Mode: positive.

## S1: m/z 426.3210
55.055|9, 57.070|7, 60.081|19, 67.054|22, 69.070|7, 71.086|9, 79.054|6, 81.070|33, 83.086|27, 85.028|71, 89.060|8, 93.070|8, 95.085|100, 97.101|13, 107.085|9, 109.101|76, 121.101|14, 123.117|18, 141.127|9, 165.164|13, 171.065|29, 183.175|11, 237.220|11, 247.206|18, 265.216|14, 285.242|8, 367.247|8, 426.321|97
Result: acylcarnitine; CAR 17:2;O; C24H43NO5; [M+H]+. The places of the oxygens and of any double bond are not determined. Retention 5.8 min.
Peak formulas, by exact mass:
- 55.055 C4H7+
- 57.070 C4H9+
- 60.081 C3H10N+
- 67.054 C5H7+
- 69.070 C5H9+
- 71.086 C5H11+
- 79.054 C6H7+
- 81.070 C6H9+
- 83.086 C6H11+
- 85.028 C4H5O2+
- 93.070 C7H9+
- 95.085 C7H11+
- 97.101 C7H13+
- 107.085 C8H11+
- 109.101 C8H13+
- 121.101 C9H13+
- 123.117 C9H15+
- 141.127 C9H17O+
- 165.164 C12H21+
- 171.065 C8H11O4+
- 183.175 C12H23O+
- 237.220 C16H29O+ loss of C8H15NO4
- 247.206 C17H27O+ loss of C7H17NO4
- 265.216 C17H29O2+ loss of C7H15NO3
- 285.242 C17H33O3+ loss of C7H11NO2
- 367.247 C21H35O5+ loss of C3H9N
- 426.321 C24H44NO5+ precursor

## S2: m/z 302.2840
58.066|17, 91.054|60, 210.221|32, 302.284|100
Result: The ion is C21H36N+. Retention 6.0 min.
Peak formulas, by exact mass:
- 58.066 C3H8N+
- 91.054 C7H7+
- 210.221 C14H28N+ loss of C7H8
- 302.284 C21H36N+ precursor

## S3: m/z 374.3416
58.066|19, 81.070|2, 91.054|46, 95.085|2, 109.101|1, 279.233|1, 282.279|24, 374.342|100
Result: Likely formula C25H44NO ([M]+, ion C25H44NO+). Likely class: Benzene and substituted derivatives. Retention 6.0 min.
Candidates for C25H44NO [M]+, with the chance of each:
- CC(=O)CCCCCCCCCCCCCC[N+](C)(C)Cc1ccccc1 (in silico): 0.13
- not listed: 0.87
Peak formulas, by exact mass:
- 58.066 C3H8N+
- 81.070 C6H9+
- 91.054 C7H7+
- 95.085 C7H11+
- 282.279 C18H36NO+ loss of C7H8
- 374.342 C25H44NO+ precursor

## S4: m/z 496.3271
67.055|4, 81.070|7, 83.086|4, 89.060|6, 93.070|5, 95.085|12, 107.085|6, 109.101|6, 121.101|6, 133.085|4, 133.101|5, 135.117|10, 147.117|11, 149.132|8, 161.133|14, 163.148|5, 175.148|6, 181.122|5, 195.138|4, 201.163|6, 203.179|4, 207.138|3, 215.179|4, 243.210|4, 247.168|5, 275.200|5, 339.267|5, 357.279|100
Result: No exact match. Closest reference: a known compound, CC(CCC(=O)O)C1CCC2C3C(O)CC4CC(OC(=O)CCC(=O)O)CCC4(C)C3CCC12C ([M+NH4]+ 510.3425), shifted by -14.0157 (-CH2). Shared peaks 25, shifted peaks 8. So [M+NH4]+ of C27H42O7. Probably one CH2 fewer (demethylated form or lower homolog); the site is not known. The link is tentative. Retention 6.1 min.
Peak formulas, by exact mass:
- 67.055 C5H7+
- 81.070 C6H9+
- 83.086 C6H11+
- 93.070 C7H9+
- 95.085 C7H11+
- 107.085 C8H11+
- 109.101 C8H13+
- 121.101 C9H13+
- 133.101 C10H13+
- 135.117 C10H15+
- 147.117 C11H15+
- 149.132 C11H17+
- 161.133 C12H17+
- 163.148 C12H19+
- 175.148 C13H19+
- 181.122 C11H17O2+
- 195.138 C12H19O2+
- 201.163 C15H21+
- 203.179 C15H23+
- 207.138 C13H19O2+
- 215.179 C16H23+
- 243.210 C18H27+
- 247.168 C16H23O2+
- 275.200 C18H27O2+
- 339.267 C24H35O+ loss of C3H11NO6
- 357.279 C24H37O2+ loss of C3H9NO5

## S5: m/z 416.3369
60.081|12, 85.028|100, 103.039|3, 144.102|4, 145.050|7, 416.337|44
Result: Level 3: CAR 16:0;O | C23H45NO5 | [M+H]+. Only the carbons, unsaturation and extra oxygens of the chain are known. Retention 6.1 min.
Peak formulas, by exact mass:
- 60.081 C3H10N+
- 85.028 C4H5O2+
- 144.102 C7H14NO2+
- 145.050 C6H9O4+
- 416.337 C23H46NO5+ precursor

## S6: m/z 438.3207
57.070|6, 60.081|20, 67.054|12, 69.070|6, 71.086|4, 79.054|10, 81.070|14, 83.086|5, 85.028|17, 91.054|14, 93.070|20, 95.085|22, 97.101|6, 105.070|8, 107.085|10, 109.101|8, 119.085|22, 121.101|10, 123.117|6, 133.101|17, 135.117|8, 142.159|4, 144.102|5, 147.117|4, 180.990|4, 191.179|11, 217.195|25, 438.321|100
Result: CAR 18:3;O, C25H43NO5, [M+H]+; acylcarnitine by its class-specific fragments. The places of the oxygens and of any double bond are not determined. Retention 6.1 min.
Peak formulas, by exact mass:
- 57.070 C4H9+
- 60.081 C3H10N+
- 67.054 C5H7+
- 69.070 C5H9+
- 71.086 C5H11+
- 79.054 C6H7+
- 81.070 C6H9+
- 83.086 C6H11+
- 85.028 C4H5O2+
- 91.054 C7H7+
- 93.070 C7H9+
- 95.085 C7H11+
- 97.101 C7H13+
- 105.070 C8H9+
- 107.085 C8H11+
- 109.101 C8H13+
- 119.085 C9H11+
- 121.101 C9H13+
- 123.117 C9H15+
- 133.101 C10H13+
- 135.117 C10H15+
- 142.159 C9H20N+
- 144.102 C7H14NO2+
- 147.117 C11H15+
- 191.179 C14H23+
- 217.195 C16H25+
- 438.321 C25H44NO5+ precursor

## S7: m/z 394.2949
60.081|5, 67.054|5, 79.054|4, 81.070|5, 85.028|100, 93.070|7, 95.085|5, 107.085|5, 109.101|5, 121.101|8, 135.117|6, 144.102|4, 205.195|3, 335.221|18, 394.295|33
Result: CAR 16:3, C23H39NO4, [M+H]+; acylcarnitine by its class-specific fragments. Retention 6.1 min.
Peak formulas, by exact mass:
- 60.081 C3H10N+
- 67.054 C5H7+
- 79.054 C6H7+
- 81.070 C6H9+
- 85.028 C4H5O2+
- 93.070 C7H9+
- 95.085 C7H11+
- 107.085 C8H11+
- 109.101 C8H13+
- 121.101 C9H13+
- 135.117 C10H15+
- 335.221 C20H31O4+ loss of C3H9N
- 394.295 C23H40NO4+ precursor

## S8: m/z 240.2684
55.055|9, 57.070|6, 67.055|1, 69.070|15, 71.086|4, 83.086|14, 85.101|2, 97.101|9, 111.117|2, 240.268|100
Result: The ion is C16H34N+. Retention 6.1 min.
Peak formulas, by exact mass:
- 55.055 C4H7+ loss of C12H27N
- 57.070 C4H9+ loss of C12H25N
- 69.070 C5H9+ loss of C11H25N
- 71.086 C5H11+ loss of C11H23N
- 83.086 C6H11+ loss of C10H23N
- 85.101 C6H13+ loss of C10H21N
- 97.101 C7H13+ loss of C9H21N
- 111.117 C8H15+ loss of C8H19N
- 240.268 C16H34N+ precursor

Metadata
Source given for the study: environmental samples
Instrument: Q Exactive
Preparation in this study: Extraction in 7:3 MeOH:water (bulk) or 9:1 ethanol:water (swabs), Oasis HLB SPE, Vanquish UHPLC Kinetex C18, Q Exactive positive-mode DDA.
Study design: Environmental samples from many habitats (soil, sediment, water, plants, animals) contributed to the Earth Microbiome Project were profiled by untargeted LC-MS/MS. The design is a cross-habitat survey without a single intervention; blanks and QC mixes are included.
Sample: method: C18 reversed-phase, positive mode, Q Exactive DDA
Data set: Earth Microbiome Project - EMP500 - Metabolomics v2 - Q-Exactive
